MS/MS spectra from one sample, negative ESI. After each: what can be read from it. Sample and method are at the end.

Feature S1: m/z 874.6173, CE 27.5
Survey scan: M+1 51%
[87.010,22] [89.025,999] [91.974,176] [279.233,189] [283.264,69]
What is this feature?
Not annotated. It comes off at 671 s.

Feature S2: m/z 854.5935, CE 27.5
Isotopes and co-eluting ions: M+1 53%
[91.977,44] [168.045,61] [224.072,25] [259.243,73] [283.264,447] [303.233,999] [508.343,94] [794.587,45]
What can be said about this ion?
[M+HCOO]- of PC 38:4, C46H84NO8P. (p = 0.97). It comes off at 698 s.
Peak assignments: 168.045 = C4H11NO4P-; 259.243 = C19H31-; 283.264 = C18H35O2-; 303.233 = C20H31O2-; 508.343 = C25H51NO7P-

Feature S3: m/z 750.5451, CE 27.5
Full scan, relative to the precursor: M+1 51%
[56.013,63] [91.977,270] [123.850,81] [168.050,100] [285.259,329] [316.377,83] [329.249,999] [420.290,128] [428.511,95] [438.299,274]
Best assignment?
C43H77NO7P-; most likely C43H78NO7P as [M-H]-. No structure assigned. Class: Glycerophospholipids. (p = 0.97). It comes off at 683 s.
Peak assignments: 285.259 = C21H33-; 329.249 = C22H33O2-; 420.290 = C21H43NO5P-; 438.299 = C21H45NO6P-

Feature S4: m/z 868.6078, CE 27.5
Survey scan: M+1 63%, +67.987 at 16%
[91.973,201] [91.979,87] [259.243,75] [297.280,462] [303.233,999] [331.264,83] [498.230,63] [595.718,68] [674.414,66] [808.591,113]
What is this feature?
Head-group and chain ions give phosphatidylcholine: PC 19:0_20:4, C47H86NO8P, [M+HCOO]-. Double-bond positions are not determined. It comes off at 692 s.
Peak assignments: 259.243 = C19H31-; 297.280 = C19H37O2-; 303.233 = C20H31O2-; 331.264 = C22H35O2-; 498.230 = C24H37NO8P-; 808.591 = C46H83NO8P-

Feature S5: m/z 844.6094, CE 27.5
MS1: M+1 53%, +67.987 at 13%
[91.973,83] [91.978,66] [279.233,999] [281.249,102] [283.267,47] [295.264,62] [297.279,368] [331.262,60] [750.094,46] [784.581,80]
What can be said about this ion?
Fragments are those of a phosphatidylcholine. Mass fits PC 18:2_19:0, C45H86NO8P, as [M+HCOO]-. Double-bond positions are not determined. It comes off at 712 s.
Peak assignments: 279.233 = C18H31O2-; 281.249 = C18H33O2-; 283.267 = C18H35O2-; 295.264 = C19H35O2-; 297.279 = C19H37O2-

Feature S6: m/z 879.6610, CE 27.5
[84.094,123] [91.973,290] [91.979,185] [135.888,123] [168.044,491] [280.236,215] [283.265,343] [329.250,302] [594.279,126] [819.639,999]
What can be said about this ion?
Not annotated. It comes off at 701 s.

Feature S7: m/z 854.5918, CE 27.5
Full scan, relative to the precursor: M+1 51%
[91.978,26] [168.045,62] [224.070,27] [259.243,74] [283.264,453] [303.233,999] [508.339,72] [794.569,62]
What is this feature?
Fragments are those of a phosphatidylcholine. Mass fits PC 18:0_20:4, C46H84NO8P, as [M+HCOO]-. Chain lengths come from the fragments; sn-positions and double-bond positions are open. It comes off at 677 s.
Peak assignments: 168.045 = C4H11NO4P-; 259.243 = C19H31-; 283.264 = C18H35O2-; 303.233 = C20H31O2-; 508.339 = C25H51NO7P-; 794.569 = C45H81NO8P-

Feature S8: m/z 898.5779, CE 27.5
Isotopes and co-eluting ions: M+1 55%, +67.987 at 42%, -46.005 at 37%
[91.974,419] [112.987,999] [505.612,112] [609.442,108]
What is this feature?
Ion formula C46H86NNaO12P-; adduct and structure open. Another ion of the same compound would help confirm this. (p = 0.94). It comes off at 712 s.
Peak assignments: 112.987 = C4HO4-; 609.442 = C35H61O8-

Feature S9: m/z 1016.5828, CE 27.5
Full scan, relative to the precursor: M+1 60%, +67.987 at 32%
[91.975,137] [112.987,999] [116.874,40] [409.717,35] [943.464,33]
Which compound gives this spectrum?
Unassigned. It comes off at 704 s.

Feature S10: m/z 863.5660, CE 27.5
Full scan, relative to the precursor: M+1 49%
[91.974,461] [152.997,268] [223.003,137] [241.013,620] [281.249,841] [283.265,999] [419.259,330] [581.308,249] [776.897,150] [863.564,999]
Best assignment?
phosphatidylinositol; PI 18:0_18:1; C45H85O13P; [M-H]-. Double-bond positions are not determined. It comes off at 688 s.
Peak assignments: 152.997 = C3H6O5P-; 223.003 = C6H8O7P-; 241.013 = C6H10O8P-; 281.249 = C18H33O2-; 283.265 = C18H35O2-; 581.308 = C27H50O11P-; 863.564 = C45H84O13P- (precursor)

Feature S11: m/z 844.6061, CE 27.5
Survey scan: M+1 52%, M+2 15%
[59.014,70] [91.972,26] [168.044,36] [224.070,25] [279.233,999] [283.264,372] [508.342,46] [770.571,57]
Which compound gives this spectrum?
Lipid: PC 18:0_18:2 (C44H84NO8P, [M+CH3COO]-). It comes off at 666 s.
Peak assignments: 59.014 = C2H3O2-; 279.233 = C18H31O2-; 283.264 = C18H35O2-; 508.342 = C25H51NO7P-; 770.571 = C43H81NO8P-

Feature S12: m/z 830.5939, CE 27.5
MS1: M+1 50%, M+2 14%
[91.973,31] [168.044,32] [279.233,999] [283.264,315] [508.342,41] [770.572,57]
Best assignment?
Lipid: PC 18:0_18:2 (C44H84NO8P, [M+HCOO]-). Chain lengths come from the fragments; sn-positions and double-bond positions are open. It comes off at 685 s.
Peak assignments: 279.233 = C18H31O2-; 283.264 = C18H35O2-; 508.342 = C25H51NO7P-; 770.572 = C43H81NO8P-

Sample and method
Sample origin: Mus musculus
Instrument: Thermo Q Exactive Orbitrap
Treatment: vehicle
Medium: high-fat diet
Material: blood plasma
Sample: chromatography: Reversed phase; Thermo Acclaim C30 (150 x 2.1mm,3um); diet: HFD; sample source: Plasma
Dataset: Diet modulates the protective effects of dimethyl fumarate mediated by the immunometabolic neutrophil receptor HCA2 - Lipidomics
